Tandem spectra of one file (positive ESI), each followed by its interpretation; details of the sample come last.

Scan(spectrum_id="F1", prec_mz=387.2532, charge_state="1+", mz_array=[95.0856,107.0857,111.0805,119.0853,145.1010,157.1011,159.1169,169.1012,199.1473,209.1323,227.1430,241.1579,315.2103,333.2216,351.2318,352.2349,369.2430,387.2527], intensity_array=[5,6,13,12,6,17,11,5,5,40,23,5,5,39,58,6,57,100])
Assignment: Level 3: related to the [M+H-2H2O]+ ion of 3alpha,6beta,7beta,12alpha-Tetrahydroxy-5beta-cholan-24-oic Acid, CC(CCC(=O)O)C1CCC2C3C(O)C(O)C4CC(O)CCC4(C)C3CC(O)C12C, with -H2 (-2.0157 Da). Ion formula C24H35O4+. The formula is firmer than the structure. Eluted at 242 s.
Annotated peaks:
387.2527: C24H35O4+ (precursor)
369.2430: C24H33O3+ (H2O lost)
351.2318: C24H31O2+ (2 H2O lost)
333.2216: C24H29O+ (3 H2O lost)
315.2103: C24H27+ (H8O4 lost)
241.1579: C17H21O+
227.1430: C16H19O+
209.1323: C16H17+
199.1473: C15H19+
169.1012: C13H13+
159.1169: C12H15+
157.1011: C12H13+
145.1010: C11H13+
119.0853: C9H11+
107.0857: C8H11+
95.0856: C7H11+

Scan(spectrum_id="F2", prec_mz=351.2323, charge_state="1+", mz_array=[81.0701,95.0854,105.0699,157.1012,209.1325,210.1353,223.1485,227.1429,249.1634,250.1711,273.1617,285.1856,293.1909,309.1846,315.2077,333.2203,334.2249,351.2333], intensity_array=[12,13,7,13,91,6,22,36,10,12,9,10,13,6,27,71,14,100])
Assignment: Tentative composition C24H31O2+. May be an in-source fragment. Co-elutes with F1, which gives this ion as a fragment: possibly formed in the source. Eluted at 242 s.
Annotated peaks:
351.2333: C24H31O2+ (precursor)
333.2203: C24H29O+ (H2O lost)
309.1846: C21H25O2+ (C3H6 lost)
293.1909: C21H25O+ (C3H6O lost)
285.1856: C19H25O2+ (C5H6 lost)
250.1711: C19H22+•
249.1634: C19H21+
227.1429: C16H19O+
223.1485: C17H19+
209.1325: C16H17+
157.1012: C12H13+
105.0699: C8H9+
95.0854: C7H11+
81.0701: C6H9+

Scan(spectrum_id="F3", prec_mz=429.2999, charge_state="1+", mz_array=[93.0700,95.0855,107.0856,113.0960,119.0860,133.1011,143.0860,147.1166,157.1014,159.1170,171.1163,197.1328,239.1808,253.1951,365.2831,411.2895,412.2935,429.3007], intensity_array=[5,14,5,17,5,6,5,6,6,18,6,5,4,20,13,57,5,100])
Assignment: Ion formula C27H41O4+; adduct and structure open. Likely class: Steroids and steroid derivatives. Eluted at 245 s.
Annotated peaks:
429.3007: C27H41O4+ (precursor)
411.2895: C27H39O3+ (H2O lost)
365.2831: C26H37O+ (CH2O2 + H2O lost)
253.1951: C19H25+
197.1328: C15H17+
171.1163: C13H15+
159.1170: C12H15+
157.1014: C12H13+
147.1166: C11H15+
143.0860: C11H11+
133.1011: C10H13+
119.0860: C9H11+
113.0960: C7H13O+
107.0856: C8H11+
95.0855: C7H11+
93.0700: C7H9+

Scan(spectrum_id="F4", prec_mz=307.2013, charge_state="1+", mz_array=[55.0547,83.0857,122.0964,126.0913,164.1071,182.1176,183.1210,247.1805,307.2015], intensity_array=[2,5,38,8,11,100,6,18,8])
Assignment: Tentative composition C17H27N2O3+. Eluted at 246 s.
Annotated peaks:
307.2015: C17H27N2O3+ (precursor)
247.1805: C15H23N2O+ (C2H4O2 lost)
182.1176: C10H16NO2+
164.1071: C10H14NO+
126.0913: C7H12NO+
122.0964: C8H12N+
83.0857: C6H11+

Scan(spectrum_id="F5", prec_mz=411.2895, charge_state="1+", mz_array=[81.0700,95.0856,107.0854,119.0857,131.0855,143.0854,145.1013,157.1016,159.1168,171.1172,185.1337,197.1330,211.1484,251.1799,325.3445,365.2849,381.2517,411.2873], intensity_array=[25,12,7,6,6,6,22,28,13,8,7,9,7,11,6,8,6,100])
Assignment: Ion formula C27H39O3+; adduct and structure open. Eluted at 247 s.
Annotated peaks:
411.2873: C27H39O3+ (precursor)
365.2849: C26H37O+ (CH2O2 lost)
251.1799: C19H23+
211.1484: C16H19+
197.1330: C15H17+
171.1172: C13H15+
159.1168: C12H15+
157.1016: C12H13+
145.1013: C11H13+
143.0854: C11H11+
131.0855: C10H11+
119.0857: C9H11+
107.0854: C8H11+
95.0856: C7H11+
81.0700: C6H9+

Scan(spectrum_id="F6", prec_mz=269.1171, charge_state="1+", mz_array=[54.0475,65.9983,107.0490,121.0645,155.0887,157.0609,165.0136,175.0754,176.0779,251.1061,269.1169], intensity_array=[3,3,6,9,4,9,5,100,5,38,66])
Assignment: Ion formula C17H17O3+; adduct and structure open. Eluted at 247 s.
Annotated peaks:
269.1169: C17H17O3+ (precursor)
251.1061: C17H15O2+ (H2O lost)
175.0754: C11H11O2+ (C6H6O lost)
121.0645: C8H9O+
107.0490: C7H7O+

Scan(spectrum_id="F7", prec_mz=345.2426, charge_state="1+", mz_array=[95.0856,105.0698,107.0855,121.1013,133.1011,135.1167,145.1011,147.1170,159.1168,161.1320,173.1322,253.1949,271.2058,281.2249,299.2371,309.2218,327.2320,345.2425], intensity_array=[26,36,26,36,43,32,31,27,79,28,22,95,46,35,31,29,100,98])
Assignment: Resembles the [M+H-H2O]+ spectrum of a known compound (CC1(C(=O)O)CCCC2(C)C1CCC13CC(CCC21)C1(CO)OC31, m/z 317.2111); the precursor differs by +C2H4. That gives C22H33O3+. The link is tentative. Eluted at 249 s.
Annotated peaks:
345.2425: C22H33O3+ (precursor)
327.2320: C22H31O2+ (H2O lost)
309.2218: C22H29O+ (2 H2O lost)
299.2371: C21H31O+ (CH2O2 lost)
271.2058: C19H27O+ (C3H6O2 lost)
253.1949: C19H25+ (C3H8O3 lost)
173.1322: C13H17+
161.1320: C12H17+
159.1168: C12H15+
147.1170: C11H15+
145.1011: C11H13+
135.1167: C10H15+
133.1011: C10H13+
121.1013: C9H13+
107.0855: C8H11+
105.0698: C8H9+
95.0856: C7H11+

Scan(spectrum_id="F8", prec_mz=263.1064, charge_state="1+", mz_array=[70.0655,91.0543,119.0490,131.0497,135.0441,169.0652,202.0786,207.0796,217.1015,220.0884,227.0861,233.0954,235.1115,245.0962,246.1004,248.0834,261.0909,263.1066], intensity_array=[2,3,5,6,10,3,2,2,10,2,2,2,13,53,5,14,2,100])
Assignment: Ion formula C18H15O2+; adduct and structure open. Eluted at 255 s.
Annotated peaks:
263.1066: C18H15O2+ (precursor)
248.0834: C17H12O2+•
245.0962: C18H13O+ (H2O lost)
235.1115: C17H15O+ (CO lost)
233.0954: C17H13O+ (CH2O lost)
217.1015: C17H13+ (CH2O2 lost)
207.0796: C15H11O+ (C3H4O lost)
169.0652: C12H9O+ (C6H6O lost)
135.0441: C8H7O2+
131.0497: C9H7O+
119.0490: C8H7O+
91.0543: C7H7+

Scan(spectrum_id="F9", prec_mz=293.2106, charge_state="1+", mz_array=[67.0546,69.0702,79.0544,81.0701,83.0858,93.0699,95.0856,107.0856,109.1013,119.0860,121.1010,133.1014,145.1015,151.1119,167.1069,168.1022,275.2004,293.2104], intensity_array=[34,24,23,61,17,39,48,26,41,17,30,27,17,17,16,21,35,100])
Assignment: Ion formula C18H29O3+; adduct and structure open. Likely class: Fatty Acyls. Eluted at 256 s.
Annotated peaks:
293.2104: C18H29O3+ (precursor)
275.2004: C18H27O2+ (H2O lost)
167.1069: C10H15O2+
151.1119: C10H15O+
145.1015: C11H13+
133.1014: C10H13+
121.1010: C9H13+
119.0860: C9H11+
109.1013: C8H13+
107.0856: C8H11+
95.0856: C7H11+
93.0699: C7H9+
83.0858: C6H11+
81.0701: C6H9+
79.0544: C6H7+
69.0702: C5H9+
67.0546: C5H7+

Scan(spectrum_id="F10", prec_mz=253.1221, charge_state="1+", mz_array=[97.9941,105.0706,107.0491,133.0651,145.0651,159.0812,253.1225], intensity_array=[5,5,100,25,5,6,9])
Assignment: Ion formula C17H17O2+; adduct and structure open. Eluted at 257 s.
Ranked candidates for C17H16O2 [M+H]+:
2,2'-spirobi[1,3-dihydroindene]-5,5'-diol, Oc1ccc2c(c1)CC1(C2)Cc2ccc(O)cc2C1 (5%)
1,5-bis(4-hydroxyphenyl)-1,4-pentadiene, Oc1ccc(C=CCC=Cc2ccc(O)cc2)cc1 (4%)
Oc1ccc(CC2CC=Cc3cc(O)ccc32)cc1 (3%)
something else (88%)
Annotated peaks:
253.1225: C17H17O2+ (precursor)
159.0812: C11H11O+ (C6H6O lost)
145.0651: C10H9O+
133.0651: C9H9O+
107.0491: C7H7O+
105.0706: C8H9+

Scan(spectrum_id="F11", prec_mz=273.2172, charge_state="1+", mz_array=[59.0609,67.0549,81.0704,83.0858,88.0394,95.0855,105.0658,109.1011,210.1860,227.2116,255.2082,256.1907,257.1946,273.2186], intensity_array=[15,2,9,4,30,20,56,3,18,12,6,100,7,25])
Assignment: C14H29N2O3+; most likely C14H28N2O3 as [M+H]+. No structure assigned. Likely class: Carboxylic acids and derivatives. Eluted at 260 s.
Annotated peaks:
273.2186: C14H29N2O3+ (precursor)
256.1907: C14H26NO3+ (NH3 lost)
227.2116: C13H27N2O+ (CH2O2 lost)
210.1860: C13H24NO+ (CH5NO2 lost)
105.0658: C3H9N2O2+
95.0855: C7H11+
88.0394: C3H6NO2+
81.0704: C6H9+
59.0609: C2H7N2+

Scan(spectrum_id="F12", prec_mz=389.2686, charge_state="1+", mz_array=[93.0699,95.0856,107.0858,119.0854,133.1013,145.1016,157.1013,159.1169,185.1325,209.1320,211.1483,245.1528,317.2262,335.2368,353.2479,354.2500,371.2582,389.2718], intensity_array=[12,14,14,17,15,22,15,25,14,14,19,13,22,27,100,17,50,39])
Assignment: Ion formula C24H37O4+; adduct and structure open. Likely class: Steroids and steroid derivatives. Eluted at 264 s.
Annotated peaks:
389.2718: C24H37O4+ (precursor)
371.2582: C24H35O3+ (H2O lost)
353.2479: C24H33O2+ (2 H2O lost)
335.2368: C24H31O+ (3 H2O lost)
317.2262: C24H29+ (H8O4 lost)
245.1528: C16H21O2+
211.1483: C16H19+
209.1320: C16H17+
185.1325: C14H17+
159.1169: C12H15+
157.1013: C12H13+
145.1016: C11H13+
133.1013: C10H13+
119.0854: C9H11+
107.0858: C8H11+
95.0856: C7H11+
93.0699: C7H9+

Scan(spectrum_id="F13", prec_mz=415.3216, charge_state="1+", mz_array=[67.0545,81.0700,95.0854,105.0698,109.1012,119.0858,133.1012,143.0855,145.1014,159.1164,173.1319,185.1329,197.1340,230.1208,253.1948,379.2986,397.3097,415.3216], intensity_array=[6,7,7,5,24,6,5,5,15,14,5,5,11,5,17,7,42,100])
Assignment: Ion formula C27H43O3+; adduct and structure open. Likely class: Steroids and steroid derivatives. Eluted at 270 s.
Annotated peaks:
415.3216: C27H43O3+ (precursor)
397.3097: C27H41O2+ (H2O lost)
379.2986: C27H39O+ (2 H2O lost)
253.1948: C19H25+
185.1329: C14H17+
173.1319: C13H17+
159.1164: C12H15+
145.1014: C11H13+
143.0855: C11H11+
133.1012: C10H13+
119.0858: C9H11+
109.1012: C8H13+
105.0698: C8H9+
95.0854: C7H11+
81.0700: C6H9+
67.0545: C5H7+

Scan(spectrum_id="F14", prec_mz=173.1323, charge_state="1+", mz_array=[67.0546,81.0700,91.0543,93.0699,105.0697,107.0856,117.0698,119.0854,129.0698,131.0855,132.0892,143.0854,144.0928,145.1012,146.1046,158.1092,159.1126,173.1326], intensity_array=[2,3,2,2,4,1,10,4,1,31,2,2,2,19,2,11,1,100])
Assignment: Ion formula C13H17+; adduct and structure open. Eluted at 271 s.
Annotated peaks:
173.1326: C13H17+ (precursor)
158.1092: C12H14+•
145.1012: C11H13+ (C2H4 lost)
143.0854: C11H11+ (C2H6 lost)
131.0855: C10H11+ (C3H6 lost)
119.0854: C9H11+ (C4H6 lost)
117.0698: C9H9+ (C4H8 lost)
105.0697: C8H9+ (C5H8 lost)
93.0699: C7H9+ (C6H8 lost)
91.0543: C7H7+ (C6H10 lost)
81.0700: C6H9+ (C7H8 lost)
67.0546: C5H7+

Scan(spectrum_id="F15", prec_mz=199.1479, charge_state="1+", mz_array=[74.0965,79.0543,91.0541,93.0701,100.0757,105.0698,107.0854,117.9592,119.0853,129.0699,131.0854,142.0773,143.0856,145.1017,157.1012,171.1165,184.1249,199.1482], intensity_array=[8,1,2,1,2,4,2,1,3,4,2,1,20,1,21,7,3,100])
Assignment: Ion formula C15H19+; adduct and structure open. Eluted at 271 s.
Annotated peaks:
199.1482: C15H19+ (precursor)
184.1249: C14H16+•
171.1165: C13H15+ (C2H4 lost)
157.1012: C12H13+ (C3H6 lost)
145.1017: C11H13+ (C4H6 lost)
143.0856: C11H11+ (C4H8 lost)
131.0854: C10H11+ (C5H8 lost)
129.0699: C10H9+ (C5H10 lost)
119.0853: C9H11+ (C6H8 lost)
107.0854: C8H11+ (C7H8 lost)
105.0698: C8H9+ (C7H10 lost)
93.0701: C7H9+
91.0541: C7H7+
79.0543: C6H7+

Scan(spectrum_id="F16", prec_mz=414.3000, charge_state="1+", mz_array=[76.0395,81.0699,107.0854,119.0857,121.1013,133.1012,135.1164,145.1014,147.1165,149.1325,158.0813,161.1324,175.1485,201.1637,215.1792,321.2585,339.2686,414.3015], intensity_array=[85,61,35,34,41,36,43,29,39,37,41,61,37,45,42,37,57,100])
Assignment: C26H43NO5, seen as [M+H-2H2O]+. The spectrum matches Glycoursodeoxycholic acid, CC12CCC(O)CC1CC(O)C1C2CCC2(C)C(C(C)CCC(=O)NCC(=O)O)CCC12 (MSI level 2). The isomer glycodeoxycholic acid (CC(CCC(=O)NCC(=O)O)C1CCC2C3CCC4CC(O)CCC4(C)C3CC(O)C12C) fits about as well. Eluted at 273 s.
Annotated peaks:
414.3015: C26H40NO3+ (precursor)
339.2686: C24H35O+ (C2H5NO2 lost)
321.2585: C24H33+ (C2H7NO3 lost)
215.1792: C16H23+
201.1637: C15H21+
175.1485: C13H19+
161.1324: C12H17+
158.0813: C7H12NO3+
149.1325: C11H17+
147.1165: C11H15+
145.1014: C11H13+
135.1164: C10H15+
133.1012: C10H13+
121.1013: C9H13+
119.0857: C9H11+
107.0854: C8H11+
81.0699: C6H9+
76.0395: C2H6NO2+

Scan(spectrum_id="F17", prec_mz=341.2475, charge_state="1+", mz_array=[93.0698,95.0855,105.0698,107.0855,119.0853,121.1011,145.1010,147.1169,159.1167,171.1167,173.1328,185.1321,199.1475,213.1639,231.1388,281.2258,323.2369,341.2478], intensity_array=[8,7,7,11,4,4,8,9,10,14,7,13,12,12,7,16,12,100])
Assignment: C23H33O2+; most likely C23H36O4 as [M+H-2H2O]+. No structure assigned. Likely class: Steroids and steroid derivatives. Eluted at 274 s.
Ranked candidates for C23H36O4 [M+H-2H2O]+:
CC(CC(=O)O)C1CCC2C3C=CC4CC(O)CCC4(C)C3CC(O)C12C (8%)
CC(CC(=O)O)C1C=CC2C3C(O)CC4CC(O)CCC4(C)C3CCC12C (in silico) (3%)
something else (89%)
Annotated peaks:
341.2478: C23H33O2+ (precursor)
323.2369: C23H31O+ (H2O lost)
281.2258: C21H29+ (C2H4O2 lost)
231.1388: C15H19O2+
213.1639: C16H21+
199.1475: C15H19+
185.1321: C14H17+
173.1328: C13H17+
171.1167: C13H15+
159.1167: C12H15+
147.1169: C11H15+
145.1010: C11H13+
121.1011: C9H13+
119.0853: C9H11+
107.0855: C8H11+
105.0698: C8H9+
95.0855: C7H11+
93.0698: C7H9+

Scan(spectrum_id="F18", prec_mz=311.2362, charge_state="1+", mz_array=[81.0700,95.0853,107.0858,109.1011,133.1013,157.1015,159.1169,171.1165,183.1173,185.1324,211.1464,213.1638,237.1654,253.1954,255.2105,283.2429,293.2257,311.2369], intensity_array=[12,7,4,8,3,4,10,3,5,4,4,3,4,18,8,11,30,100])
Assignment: Tentative composition C22H31O+. Eluted at 276 s.
Ranked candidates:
CC(C=O)C1CCC2C3=CC=C4CC(O)CCC4(C)C3CCC21C as [M+H-H2O]+ (29%)
CC(C=O)C1CCC2C3C(O)C=C4CC(O)CCC4(C)C3CCC12C as [M+H-2H2O]+ (6%)
CC(C(=O)O)C1CCC2C3CCC4=CCC=CC4(C)C3CCC12C as [M+H-H2O]+ (6%)
something else (59%)
Annotated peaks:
311.2369: C22H31O+ (precursor)
293.2257: C22H29+ (H2O lost)
283.2429: C21H31+ (CO lost)
255.2105: C19H27+ (C3H4O lost)
253.1954: C19H25+ (C3H6O lost)
213.1638: C16H21+ (C6H10O lost)
185.1324: C14H17+
183.1173: C14H15+
171.1165: C13H15+
159.1169: C12H15+
157.1015: C12H13+
133.1013: C10H13+
109.1011: C8H13+
107.0858: C8H11+
95.0853: C7H11+
81.0700: C6H9+

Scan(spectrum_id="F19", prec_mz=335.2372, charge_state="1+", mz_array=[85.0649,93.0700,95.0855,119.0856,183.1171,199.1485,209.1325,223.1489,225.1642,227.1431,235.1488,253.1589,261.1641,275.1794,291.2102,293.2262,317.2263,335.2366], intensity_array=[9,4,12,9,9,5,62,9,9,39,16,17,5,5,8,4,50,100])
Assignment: Tentative composition C24H31O+. May be an in-source fragment. Eluted at 277 s.
Annotated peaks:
335.2366: C24H31O+ (precursor)
317.2263: C24H29+ (H2O lost)
293.2262: C22H29+ (C2H2O lost)
291.2102: C22H27+ (C2H4O lost)
275.1794: C21H23+ (C3H8O lost)
261.1641: C20H21+ (C4H10O lost)
253.1589: C18H21O+ (C6H10 lost)
235.1488: C18H19+
227.1431: C16H19O+
225.1642: C17H21+
223.1489: C17H19+
209.1325: C16H17+
199.1485: C15H19+
183.1171: C14H15+
119.0856: C9H11+
95.0855: C7H11+
93.0700: C7H9+
85.0649: C5H9O+

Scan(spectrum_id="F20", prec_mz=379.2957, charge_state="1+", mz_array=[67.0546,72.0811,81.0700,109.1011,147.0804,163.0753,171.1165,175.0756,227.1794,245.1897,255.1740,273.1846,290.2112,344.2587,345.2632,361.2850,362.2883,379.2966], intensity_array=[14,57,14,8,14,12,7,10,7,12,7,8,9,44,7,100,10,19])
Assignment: C22H39N2O3+; most likely C22H38N2O3 as [M+H]+. No structure assigned. Eluted at 277 s.
Annotated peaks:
379.2966: C22H39N2O3+ (precursor)
361.2850: C22H37N2O2+ (H2O lost)
344.2587: C22H34NO2+ (H2O + NH3 lost)
290.2112: C18H28NO2+ (C4H11NO lost)
245.1897: C17H25O+
175.0756: C11H11O2+
171.1165: C13H15+
163.0753: C10H11O2+
147.0804: C10H11O+
109.1011: C8H13+
81.0700: C6H9+
72.0811: C4H10N+
67.0546: C5H7+

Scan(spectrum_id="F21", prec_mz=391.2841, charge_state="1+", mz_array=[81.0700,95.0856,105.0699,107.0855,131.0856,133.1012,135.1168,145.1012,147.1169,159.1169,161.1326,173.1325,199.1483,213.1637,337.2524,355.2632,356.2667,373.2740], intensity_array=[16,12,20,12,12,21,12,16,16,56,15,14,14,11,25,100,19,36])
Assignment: C24H39O4+; most likely C24H38O4 as [M+H]+. No structure assigned. Likely class: Steroids and steroid derivatives. Eluted at 280 s.
Ranked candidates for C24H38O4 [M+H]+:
CC(CCC(=O)O)C1CCC2C3CC(=O)C4CC(O)CCC4(C)C3CCC12C (9%)
3beta,7beta-Dihydroxychol-5-en-24-oic Acid, CC(CCC(=O)O)C1CCC2C3C(O)C=C4CC(O)CCC4(C)C3CCC12C (5%)
something else (86%)
Annotated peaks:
373.2740: C24H37O3+ (H2O lost)
355.2632: C24H35O2+ (2 H2O lost)
337.2524: C24H33O+ (3 H2O lost)
213.1637: C16H21+
199.1483: C15H19+
173.1325: C13H17+
161.1326: C12H17+
159.1169: C12H15+
147.1169: C11H15+
145.1012: C11H13+
135.1168: C10H15+
133.1012: C10H13+
131.0856: C10H11+
107.0855: C8H11+
105.0699: C8H9+
95.0856: C7H11+
81.0700: C6H9+

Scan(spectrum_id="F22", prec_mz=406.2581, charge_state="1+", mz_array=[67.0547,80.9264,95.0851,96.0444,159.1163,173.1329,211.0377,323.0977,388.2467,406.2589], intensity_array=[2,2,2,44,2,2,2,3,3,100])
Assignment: Ion formula C23H36NO5+; adduct and structure open. Eluted at 283 s.
Annotated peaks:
406.2589: C23H36NO5+ (precursor)
173.1329: C13H17+
159.1163: C12H15+
96.0444: C5H6NO+
95.0851: C7H11+
67.0547: C5H7+

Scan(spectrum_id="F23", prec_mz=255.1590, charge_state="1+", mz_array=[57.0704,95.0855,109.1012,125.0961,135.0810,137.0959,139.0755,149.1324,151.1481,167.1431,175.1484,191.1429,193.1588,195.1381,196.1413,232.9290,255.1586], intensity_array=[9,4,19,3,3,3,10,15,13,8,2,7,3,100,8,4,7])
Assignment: C14H23O4+; most likely C14H22O4 as [M+H]+. No structure assigned. Eluted at 287 s.
Annotated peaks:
255.1586: C14H23O4+ (precursor)
195.1381: C12H19O2+ (C2H4O2 lost)
191.1429: C13H19O+ (CH2O2 + H2O lost)
167.1431: C11H19O+ (C3H4O3 lost)
151.1481: C11H19+
149.1324: C11H17+
139.0755: C8H11O2+
109.1012: C8H13+
57.0704: C4H9+

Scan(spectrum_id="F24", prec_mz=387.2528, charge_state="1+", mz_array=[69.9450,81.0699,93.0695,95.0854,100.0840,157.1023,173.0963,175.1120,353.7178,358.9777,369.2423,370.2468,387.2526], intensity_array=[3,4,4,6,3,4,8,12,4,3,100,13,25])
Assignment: Ion formula C24H35O4+; adduct and structure open. Likely class: Steroids and steroid derivatives. Eluted at 287 s.
Annotated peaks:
387.2526: C24H35O4+ (precursor)
369.2423: C24H33O3+ (H2O lost)
175.1120: C12H15O+
173.0963: C12H13O+
95.0854: C7H11+
93.0695: C7H9+

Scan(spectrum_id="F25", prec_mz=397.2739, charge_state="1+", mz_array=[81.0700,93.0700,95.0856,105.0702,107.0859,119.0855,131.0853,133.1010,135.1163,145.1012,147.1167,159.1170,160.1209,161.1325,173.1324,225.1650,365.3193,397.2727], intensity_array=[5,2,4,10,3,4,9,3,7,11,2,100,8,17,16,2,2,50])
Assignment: Tentative composition C26H37O3+. Eluted at 289 s.
Annotated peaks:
397.2727: C26H37O3+ (precursor)
173.1324: C13H17+
161.1325: C12H17+
159.1170: C12H15+
145.1012: C11H13+
135.1163: C10H15+
131.0853: C10H11+
105.0702: C8H9+
81.0700: C6H9+

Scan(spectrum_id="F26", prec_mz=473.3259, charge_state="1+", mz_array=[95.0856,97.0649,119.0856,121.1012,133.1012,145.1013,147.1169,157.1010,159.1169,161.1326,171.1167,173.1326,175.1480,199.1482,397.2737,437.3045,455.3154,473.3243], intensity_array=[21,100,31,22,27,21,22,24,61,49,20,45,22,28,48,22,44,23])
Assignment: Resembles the [M+H-H2O]+ spectrum of Asiatic Acid (CC1CCC2(C(=O)O)CCC3(C)C(=CCC4C5(C)CC(O)C(O)C(C)(CO)C5CCC43C)C2C1C, m/z 471.3469); the precursor differs by +O -CH2. That gives C29H45O5+. The formula is firmer than the structure. Eluted at 289 s.
Annotated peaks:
473.3243: C29H45O5+ (precursor)
455.3154: C29H43O4+ (H2O lost)
437.3045: C29H41O3+ (2 H2O lost)
199.1482: C15H19+
175.1480: C13H19+
173.1326: C13H17+
171.1167: C13H15+
161.1326: C12H17+
159.1169: C12H15+
157.1010: C12H13+
147.1169: C11H15+
145.1013: C11H13+
133.1012: C10H13+
121.1012: C9H13+
119.0856: C9H11+
97.0649: C6H9O+
95.0856: C7H11+

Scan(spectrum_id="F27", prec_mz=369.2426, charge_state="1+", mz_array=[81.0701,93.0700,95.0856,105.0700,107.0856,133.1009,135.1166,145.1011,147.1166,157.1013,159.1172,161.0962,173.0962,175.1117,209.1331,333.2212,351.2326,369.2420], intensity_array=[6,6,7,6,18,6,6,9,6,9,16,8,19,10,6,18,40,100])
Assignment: Ion formula C24H33O3+; adduct and structure open. Likely class: Steroids and steroid derivatives. Co-elutes with F24, which gives this ion as a fragment: possibly formed in the source. Eluted at 290 s.
Annotated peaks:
369.2420: C24H33O3+ (precursor)
351.2326: C24H31O2+ (H2O lost)
333.2212: C24H29O+ (2 H2O lost)
209.1331: C16H17+
175.1117: C12H15O+
173.0962: C12H13O+
161.0962: C11H13O+
159.1172: C12H15+
157.1013: C12H13+
147.1166: C11H15+
145.1011: C11H13+
135.1166: C10H15+
133.1009: C10H13+
107.0856: C8H11+
105.0700: C8H9+
95.0856: C7H11+
93.0700: C7H9+
81.0701: C6H9+

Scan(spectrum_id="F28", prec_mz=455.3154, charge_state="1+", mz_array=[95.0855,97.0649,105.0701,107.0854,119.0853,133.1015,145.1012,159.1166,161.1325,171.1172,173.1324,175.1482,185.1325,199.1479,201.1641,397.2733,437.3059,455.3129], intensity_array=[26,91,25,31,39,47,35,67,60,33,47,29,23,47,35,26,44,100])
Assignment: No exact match. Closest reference: enoxolone, CC1(C(=O)O)CCC2(C)CCC3(C)C(=CC(=O)C4C5(C)CCC(O)C(C)(C)C5CCC43C)C2C1 ([M+H-H2O]+ 453.3363), shifted by +1.9793 (+O -CH2). Ion formula C29H43O4+. The link is tentative. Possibly an in-source product of F26. Eluted at 290 s.
Annotated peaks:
455.3129: C29H43O4+ (precursor)
437.3059: C29H41O3+ (H2O lost)
201.1641: C15H21+
199.1479: C15H19+
185.1325: C14H17+
175.1482: C13H19+
173.1324: C13H17+
171.1172: C13H15+
161.1325: C12H17+
159.1166: C12H15+
145.1012: C11H13+
133.1015: C10H13+
119.0853: C9H11+
107.0854: C8H11+
105.0701: C8H9+
97.0649: C6H9O+
95.0855: C7H11+

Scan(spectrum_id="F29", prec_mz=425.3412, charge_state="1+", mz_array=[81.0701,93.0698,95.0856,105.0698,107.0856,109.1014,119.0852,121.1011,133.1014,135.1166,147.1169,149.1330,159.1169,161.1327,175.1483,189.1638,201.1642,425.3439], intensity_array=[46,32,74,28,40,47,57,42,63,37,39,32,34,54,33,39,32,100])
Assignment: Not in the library, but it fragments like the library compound (CC(=CCCC(C)C1CCC2(C)C3=CCC4C(C)(C)C(=O)CCC4(C)C3CCC12C)C(=O)O) offset by -30.0106 = -CH2O. Likely C29H44O2, observed as [M+H]+. The link is tentative. Eluted at 299 s.
Annotated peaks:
425.3439: C29H45O2+ (precursor)
201.1642: C15H21+
189.1638: C14H21+
175.1483: C13H19+
161.1327: C12H17+
159.1169: C12H15+
149.1330: C11H17+
147.1169: C11H15+
135.1166: C10H15+
133.1014: C10H13+
121.1011: C9H13+
119.0852: C9H11+
109.1014: C8H13+
107.0856: C8H11+
105.0698: C8H9+
95.0856: C7H11+
93.0698: C7H9+
81.0701: C6H9+

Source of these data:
Species: Rattus
MS platform: Q Exactive
Study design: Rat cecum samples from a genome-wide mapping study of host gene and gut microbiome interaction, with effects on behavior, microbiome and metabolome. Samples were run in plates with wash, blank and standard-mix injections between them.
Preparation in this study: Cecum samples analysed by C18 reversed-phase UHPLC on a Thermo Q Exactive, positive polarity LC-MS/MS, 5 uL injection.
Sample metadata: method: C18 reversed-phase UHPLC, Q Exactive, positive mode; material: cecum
Project: SEED - Rat Cecum
Tags: SEED, CMI, rat, cecum
